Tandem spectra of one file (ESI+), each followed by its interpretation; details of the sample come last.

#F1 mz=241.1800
209.0598: 67
187.1485: 51 = C14H19+ (loss of 3 H2O)
145.1012: 49 = C11H13+ (loss of C3H12O3)
131.0858: 39 = C10H11+
121.1013: 36
109.1012: 64 = C8H13+
107.0857: 66 = C8H11+
95.0856: 98 = C7H11+
81.0701: 100 = C6H9+
67.0546: 38 = C5H7+
Result: Ion formula C14H25O3+; adduct and structure open. Retention time: 308 s.

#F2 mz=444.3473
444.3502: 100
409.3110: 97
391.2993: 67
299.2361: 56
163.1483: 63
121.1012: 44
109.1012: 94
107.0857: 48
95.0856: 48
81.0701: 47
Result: No annotation. Retention time: 289 s.

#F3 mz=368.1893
368.1893: 100 = precursor
322.1837: 33 = C18H28NO2S+ (loss of CH2O2)
308.1679: 42 = C17H26NO2S+ (loss of C2H4O2)
132.0115: 87 = C4H6NO2S+
116.0706: 26 = C5H10NO2+
95.0856: 18 = C7H11+
93.0700: 19 = C7H9+
91.0542: 15 = C7H7+
86.0060: 17 = C3H4NS+
81.0702: 15 = C6H9+
Result: Likely formula C19H29NO4S ([M+H]+, ion C19H30NO4S+). Retention time: 283 s.

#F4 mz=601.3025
601.3024: 45 = precursor
476.2181: 21 = C27H30N3O5+
416.1970: 43 = C25H26N3O3+
344.1735: 41 = C19H24N2O4+•
343.1667: 24
309.1234: 100 = C18H17N2O3+
249.1022: 19 = C16H13N2O+
180.1020: 53 = C10H14NO2+
150.0915: 69 = C9H12NO+
126.0914: 18 = C7H12NO+
Result: Likely formula C34H40N4O6 ([M+H]+, ion C34H41N4O6+). Retention time: 285 s.

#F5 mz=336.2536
336.2535: 56 = precursor
276.2324: 100 = C18H30NO+ (loss of C2H4O2)
114.0915: 12 = C6H12NO+
95.0856: 5 = C7H11+
93.0700: 7 = C7H9+
91.0543: 7 = C7H7+
81.0701: 7 = C6H9+
79.0545: 9 = C6H7+
67.0546: 8 = C5H7+
62.0605: 5 = C2H8NO+
Result: Ion formula C20H34NO3+; adduct and structure open. Retention time: 299 s.

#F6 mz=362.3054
362.3070: 100 = precursor
345.2792: 61 = C23H37O2+ (loss of NH3)
163.1482: 41 = C12H19+
149.1327: 49 = C11H17+
135.1169: 48 = C10H15+
121.1013: 52
109.1012: 41 = C8H13+
95.0857: 60 = C7H11+
83.0858: 37 = C6H11+
81.0701: 47 = C6H9+
Result: Ion formula C23H40NO2+; adduct and structure open. Retention time: 286 s.

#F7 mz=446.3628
446.3634: 33 = precursor
411.3260: 39 = C28H43O2+ (loss of H2O + NH3)
257.2265: 38 = C19H29+
255.2109: 32 = C19H27+
155.1067: 72 = C9H15O2+
137.0962: 29 = C9H13O+
109.1013: 100 = C8H13+
99.0805: 58 = C6H11O+
95.0855: 27 = C7H11+
81.0701: 27 = C6H9+
Result: Ion formula C28H48NO3+; adduct and structure open. Likely class: Steroids and steroid derivatives. Retention time: 294 s.

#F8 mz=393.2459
329.2476: 51 = C22H33O2+ (loss of CH4OS)
311.2371: 14 = C22H31O+ (loss of CH6O2S)
255.2109: 100 = C19H27+
219.1383: 14 = C14H19O2+
193.1224: 14 = C12H17O2+
173.1326: 20 = C13H17+
159.1170: 18 = C12H15+
147.1169: 17 = C11H15+
145.1013: 25 = C11H13+
109.1012: 13 = C8H13+
Result: Level 4: C23H37O3S+. Retention time: 298 s.

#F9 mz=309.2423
309.2433: 56 = precursor
267.2320: 16
153.0910: 20 = C9H13O2+
127.0753: 100 = C7H11O2+
123.1168: 11 = C9H15+
109.1012: 25 = C8H13+
95.0855: 29 = C7H11+
83.0857: 8 = C6H11+
81.0701: 17 = C6H9+
71.0494: 10
Result: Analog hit: 2,4,6-Tri-tert-butylphenol | CC(C)(C)c1cc(C(C)(C)C)c(O)c(C(C)(C)C)c1 | [M+H]+ | delta +46.0055 | +CH2O2. So [M+H]+ of C19H32O3. The scaffold is a hypothesis. Retention time: 311 s.

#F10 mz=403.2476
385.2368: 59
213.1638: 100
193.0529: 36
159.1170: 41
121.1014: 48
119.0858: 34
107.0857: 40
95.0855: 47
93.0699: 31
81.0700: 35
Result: Not annotated. Retention time: 286 s.

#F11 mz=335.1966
210.1126: 95 = C11H16NO3+
192.1019: 100 = C11H14NO2+
180.1020: 5 = C10H14NO2+
166.0864: 10 = C9H12NO2+
150.0915: 44 = C9H12NO+
132.0807: 3
126.0914: 13 = C7H12NO+
122.0965: 9 = C8H12N+
83.0857: 9 = C6H11+
55.0548: 5 = C4H7+
Result: Ion formula probably C18H27N2O4+. Retention time: 291 s.

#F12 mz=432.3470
432.3478: 23 = precursor
414.3370: 89 = C27H44NO2+ (loss of H2O)
397.3102: 48 = C27H41O2+ (loss of H2O + NH3)
274.2529: 22 = C19H32N+
257.2265: 44 = C19H29+
255.2108: 31 = C19H27+
141.0910: 91 = C8H13O2+
123.0805: 43 = C8H11O+
95.0856: 100 = C7H11+
81.0701: 35 = C6H9+
Result: Ion formula C27H46NO3+; adduct and structure open. Retention time: 313 s.

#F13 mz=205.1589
205.1589: 100 = precursor
187.1483: 87 = C14H19+ (loss of H2O)
161.1326: 27 = C12H17+ (loss of C2H4O)
147.1169: 15 = C11H15+ (loss of C3H6O)
145.1013: 30 = C11H13+ (loss of C3H8O)
131.0856: 21 = C10H11+ (loss of C4H10O)
107.0856: 20 = C8H11+ (loss of C6H10O)
95.0856: 17 = C7H11+
93.0700: 17 = C7H9+
81.0701: 15 = C6H9+
Result: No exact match. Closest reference: 5-hydroxyculmorin, CC1(C)C(O)CCC2(C)C3C(O)CC2(C)C(O)C31 ([M+H-2H2O]+ 219.1743), shifted by -14.0157 (-CH2). That gives C14H21O+. Retention time: 307 s.

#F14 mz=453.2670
435.2565: 38 = C25H39O4S+ (loss of H2O)
417.2462: 100 = C25H37O3S+ (loss of 2 H2O)
399.2354: 53 = C25H35O2S+ (loss of 3 H2O)
355.2631: 28 = C24H35O2+ (loss of CH6O3S)
337.2529: 66 = C24H33O+
319.2422: 84 = C24H31+
223.1484: 20 = C17H19+
211.1484: 43 = C16H19+
121.1012: 24
81.0701: 21 = C6H9+
Result: Ion formula probably C25H41O5S+. This ion alone may not settle the call. Retention time: 281 s.

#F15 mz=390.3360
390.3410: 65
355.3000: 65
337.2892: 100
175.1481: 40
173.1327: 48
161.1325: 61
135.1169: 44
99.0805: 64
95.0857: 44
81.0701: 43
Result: Unassigned. Retention time: 273 s.

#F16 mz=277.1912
277.1911: 5 = precursor
152.1071: 100 = C9H14NO+
126.0915: 11 = C7H12NO+
124.1122: 21 = C8H14N+
96.0809: 2
83.0857: 8 = C6H11+
55.0548: 3
Result: Ion formula probably C16H25N2O2+. Retention time: 276 s.

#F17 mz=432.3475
432.3478: 46 = precursor
397.3103: 76 = C27H41O2+ (loss of H2O + NH3)
257.2265: 40 = C19H29+
255.2109: 39 = C19H27+
147.1169: 24 = C11H15+
141.0910: 84 = C8H13O2+
123.0805: 46 = C8H11O+
99.0805: 24 = C6H11O+
95.0856: 100 = C7H11+
81.0701: 42 = C6H9+
Result: Ion formula C27H46NO3+; adduct and structure open. Retention time: 283 s.

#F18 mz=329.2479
329.2504: 100 = precursor
311.2368: 48 = C22H31O+ (loss of H2O)
145.1014: 39 = C11H13+
133.1012: 24 = C10H13+
131.0856: 33 = C10H11+
119.0856: 25 = C9H11+
95.0856: 40 = C7H11+
93.0700: 25 = C7H9+
81.0701: 34 = C6H9+
71.0495: 32
Result: C22H32O2, [M+H]+: FA 22:6 or an isomer (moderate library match). Retention time: 279 s.

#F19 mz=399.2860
399.2855: 24 = precursor
340.2123: 25 = C18H30NO5+ (loss of C3H9N)
215.1391: 13 = C10H19N2O3+
174.0762: 23 = C7H12NO4+
156.0656: 66 = C7H10NO3+
138.0553: 7 = C7H8NO2+
100.0394: 100 = C4H6NO2+
83.0857: 14 = C6H11+
60.0813: 64 = C3H10N+
57.0341: 8 = C3H5O+
Result: C21H39N2O5+ fits the precursor and fragments; [M+H]+ of C21H38N2O5. Structure not assigned. Retention time: 275 s.

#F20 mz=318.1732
318.1739: 27 = precursor
272.1680: 24 = C14H26NO2S+ (loss of CH2O2)
258.1525: 100 = C13H24NO2S+ (loss of C2H4O2)
212.1469: 39 = C12H22NS+
186.1312: 3
120.0115: 2
95.0856: 2
88.0217: 2
81.0700: 2
74.0062: 4
Result: Likely formula C15H27NO4S ([M+H]+, ion C15H28NO4S+). Retention time: 274 s.

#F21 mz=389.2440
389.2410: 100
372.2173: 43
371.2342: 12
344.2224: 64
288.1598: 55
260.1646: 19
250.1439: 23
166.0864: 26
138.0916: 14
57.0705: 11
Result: Unassigned. Retention time: 303 s.

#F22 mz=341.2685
323.2583: 100 = C20H35O3+ (loss of H2O)
141.0546: 12 = C7H9O3+
127.0390: 13 = C6H7O3+
95.0856: 13 = C7H11+
95.0492: 33 = C6H7O+
85.1013: 14 = C6H13+
81.0337: 12 = C5H5O+
71.0859: 23 = C5H11+
69.0702: 10 = C5H9+
57.0704: 26 = C4H9+
Result: Likely formula C20H36O4 ([M+H]+, ion C20H37O4+). Retention time: 317 s.

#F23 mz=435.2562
435.2583: 41 = precursor
417.2461: 88 = C25H37O3S+ (loss of H2O)
399.2360: 30 = C25H35O2S+ (loss of 2 H2O)
337.2526: 89 = C24H33O+ (loss of CH6O3S)
319.2420: 100 = C24H31+
211.1482: 35 = C16H19+
159.1170: 29 = C12H15+
133.1012: 42 = C10H13+
121.1012: 30
107.0855: 30 = C8H11+
Result: Ion formula probably C25H39O4S+. Retention time: 289 s.

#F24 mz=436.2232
436.2229: 9 = precursor
376.2023: 10 = C23H26N3O2+ (loss of C2H4O2)
311.1391: 93 = C18H19N2O3+
293.1284: 5 = C18H17N2O2+
251.1180: 100 = C16H15N2O+
239.1181: 4
179.0941: 6
126.0914: 9 = C7H12NO+
83.0857: 7 = C6H11+
55.0548: 3
Result: Likely formula C25H29N3O4 ([M+H]+, ion C25H30N3O4+). Retention time: 297 s.

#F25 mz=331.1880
331.1885: 100 = precursor
313.2517: 10
201.1393: 14
147.1169: 19 = C11H15+
133.1012: 19 = C10H13+
119.0855: 16 = C9H11+
105.0700: 16 = C8H9+
95.0856: 10 = C7H11+
91.0543: 11 = C7H7+
81.0701: 10 = C6H9+
Result: Ion formula C18H28NaO4+; adduct and structure open. This ion alone may not settle the call. Retention time: 309 s.

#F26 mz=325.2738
307.2632: 21 = C20H35O2+ (loss of H2O)
149.1326: 26 = C11H17+
137.1325: 22 = C10H17+
123.1168: 49 = C9H15+
121.1012: 22
109.1013: 59 = C8H13+
97.1012: 22 = C7H13+
95.0856: 88 = C7H11+
81.0701: 100 = C6H9+
69.0703: 26
Result: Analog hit: FA 20:2 | [M+H]+ | delta +15.9949 | +O. So [M+H]+ of C20H36O3. Probably an extra oxygen (hydroxylated or oxidized form); the site is not known. Treat the relationship as a lead only. Retention time: 293 s.

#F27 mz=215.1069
215.1069: 100 = precursor
197.0961: 33 = C14H13O+ (loss of H2O)
187.1117: 13 = C13H15O+ (loss of CO)
182.0727: 17 = C13H10O+•
173.0962: 14 = C12H13O+ (loss of C2H2O)
159.1170: 10 = C12H15+ (loss of C2O2)
145.1013: 6 = C11H13+ (loss of C3H2O2)
145.0648: 11 = C10H9O+ (loss of C4H6O)
107.0492: 13 = C7H7O+
69.0339: 81 = C4H5O+
Result: Ion formula C14H15O2+; adduct and structure open. Retention time: 297 s.

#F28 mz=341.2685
323.2591: 100 = C20H35O3+ (loss of H2O)
127.0392: 28 = C6H7O3+
109.1013: 34 = C8H13+
107.0856: 25 = C8H11+
95.0856: 53 = C7H11+
95.0492: 42 = C6H7O+
81.0701: 58 = C6H9+
71.0859: 28 = C5H11+
69.0703: 26 = C5H9+
57.0704: 38 = C4H9+
Result: Likely formula C20H36O4 ([M+H]+, ion C20H37O4+). Retention time: 288 s.

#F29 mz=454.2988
437.2726: 58 = C25H41O4S+ (loss of NH3)
375.2719: 73 = C24H39OS+ (loss of CH5NO3)
355.2637: 61 = C24H35O2+ (loss of CH9NO2S)
337.2533: 29 = C24H33O+
311.2735: 100 = C23H35+
309.2580: 52 = C23H33+
245.1542: 13 = C16H21O2+
227.1428: 15 = C16H19O+
215.1797: 19 = C16H23+
149.1328: 13 = C11H17+
Result: Level 4: C25H44NO4S+. Retention time: 307 s.

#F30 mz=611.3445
593.3332: 17 = C33H45N4O6+ (loss of H2O)
486.2602: 47 = C26H36N3O6+
468.2499: 85 = C26H34N3O5+
361.1758: 36 = C19H25N2O5+
344.1736: 48 = C19H24N2O4+•
343.1655: 100 = C19H23N2O4+
301.1548: 34 = C17H21N2O3+
180.1020: 42 = C10H14NO2+
126.0915: 20 = C7H12NO+
83.0858: 14 = C6H11+
Result: Likely formula C33H46N4O7 ([M+H]+, ion C33H47N4O7+). Retention time: 284 s.

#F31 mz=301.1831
301.1835: 14 = precursor
283.1729: 100 = C16H27O2S+ (loss of H2O)
159.1170: 11 = C12H15+
131.0856: 11 = C10H11+
107.0856: 13 = C8H11+
97.0107: 13 = C5H5S+
95.0856: 16 = C7H11+
93.0700: 14 = C7H9+
81.0701: 21 = C6H9+
67.0546: 15 = C5H7+
Result: Level 4: C16H29O3S+. Retention time: 286 s.

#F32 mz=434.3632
434.3647: 34 = precursor
416.3527: 83 = C27H46NO2+ (loss of H2O)
399.3259: 91 = C27H43O2+ (loss of H2O + NH3)
161.1324: 29 = C12H17+
135.1166: 30 = C10H15+
121.1012: 32
109.1012: 26 = C8H13+
107.0855: 100 = C8H11+
95.0856: 43 = C7H11+
81.0702: 29 = C6H9+
Result: Ion formula C27H48NO3+; adduct and structure open. Retention time: 311 s.

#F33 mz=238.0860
238.0864: 100 = precursor
220.0760: 39 = C15H10NO+ (loss of H2O)
210.0915: 13 = C14H12NO+ (loss of CO)
192.0809: 6 = C14H10N+ (loss of CH2O2)
182.0969: 1
165.0700: 2
132.0444: 1
117.0573: 1
Result: Likely formula C15H11NO2 ([M+H]+, ion C15H12NO2+). Retention time: 273 s.
Structure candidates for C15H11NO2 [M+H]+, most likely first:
  3-[(2-hydroxyphenyl)methylidene]-1H-indol-2-one, O=C1Nc2ccccc2C1=Cc1ccccc1O 10%
  3-[(4-hydroxyphenyl)methylidene]-1H-indol-2-one, O=C1Nc2ccccc2C1=Cc1ccc(O)cc1 7%
  2-[(2-hydroxyphenyl)methylidene]-1H-indol-3-one, O=C1C(=Cc2ccccc2O)Nc2ccccc21 4%
  something else 79%

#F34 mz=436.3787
436.3782: 42 = precursor
418.3684: 100 = C27H48NO2+ (loss of H2O)
400.3582: 49 = C27H46NO+ (loss of 2 H2O)
383.3309: 57 = C27H43O+ (loss of 2 H2O + NH3)
344.2949: 26
147.1168: 23 = C11H15+
109.1013: 40 = C8H13+
107.0856: 24 = C8H11+
95.0856: 30 = C7H11+
81.0701: 37 = C6H9+
Result: Ion formula C27H50NO3+; adduct and structure open. Retention time: 283 s.

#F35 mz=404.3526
404.3529: 23 = precursor
369.3154: 13 = C26H41O+ (loss of H2O + NH3)
255.2109: 28
199.1483: 10 = C15H19+
161.1328: 9 = C12H17+
135.1168: 9 = C10H15+
113.0962: 12 = C7H13O+
107.0856: 8 = C8H11+
95.0856: 100 = C7H11+
81.0701: 10 = C6H9+
Result: Ion formula C26H46NO2+; adduct and structure open. Retention time: 278 s.

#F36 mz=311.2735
311.2733: 100 = precursor
215.1797: 26 = C16H23+ (loss of C7H12)
201.1638: 20 = C15H21+
161.1327: 9 = C12H17+
149.1326: 13 = C11H17+
147.1170: 12 = C11H15+
109.1013: 15 = C8H13+
107.0857: 8 = C8H11+
95.0856: 15 = C7H11+
81.0701: 8 = C6H9+
Result: Level 4: C23H35+. Retention time: 304 s.

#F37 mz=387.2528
387.2517: 100 = precursor
369.2427: 73 = C24H33O3+ (loss of H2O)
351.2325: 30 = C24H31O2+ (loss of 2 H2O)
333.2222: 15 = C24H29O+ (loss of 3 H2O)
323.2372: 46 = C23H31O+ (loss of CH2O2 + H2O)
311.2010: 23
155.0857: 14 = C12H11+
145.1013: 17 = C11H13+
109.0649: 34
97.0649: 37
Result: Level 3: related to the [M+H-H2O]+ ion of Gitoxigenin, CC12CCC(O)CC1CCC1C2CCC2(C)C(C3=CC(=O)OC3)C(O)CC12O, with +CH2 (+14.0157 Da). Ion formula C24H35O4+. The link is tentative. Retention time: 306 s.

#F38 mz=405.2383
280.1548: 17 = C15H22NO4+
275.1755: 12 = C16H23N2O2+
262.1440: 100 = C15H20NO3+
178.0863: 33 = C10H12NO2+
168.1020: 16 = C9H14NO2+
150.0914: 26 = C9H12NO+
126.0914: 16 = C7H12NO+
108.0808: 7 = C7H10N+
83.0857: 8 = C6H11+
57.0704: 7 = C4H9+
Result: Ion formula C22H33N2O5+; adduct and structure open. Retention time: 292 s.

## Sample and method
Source given for the study: environmental samples
Instrument: Q Exactive
Preparation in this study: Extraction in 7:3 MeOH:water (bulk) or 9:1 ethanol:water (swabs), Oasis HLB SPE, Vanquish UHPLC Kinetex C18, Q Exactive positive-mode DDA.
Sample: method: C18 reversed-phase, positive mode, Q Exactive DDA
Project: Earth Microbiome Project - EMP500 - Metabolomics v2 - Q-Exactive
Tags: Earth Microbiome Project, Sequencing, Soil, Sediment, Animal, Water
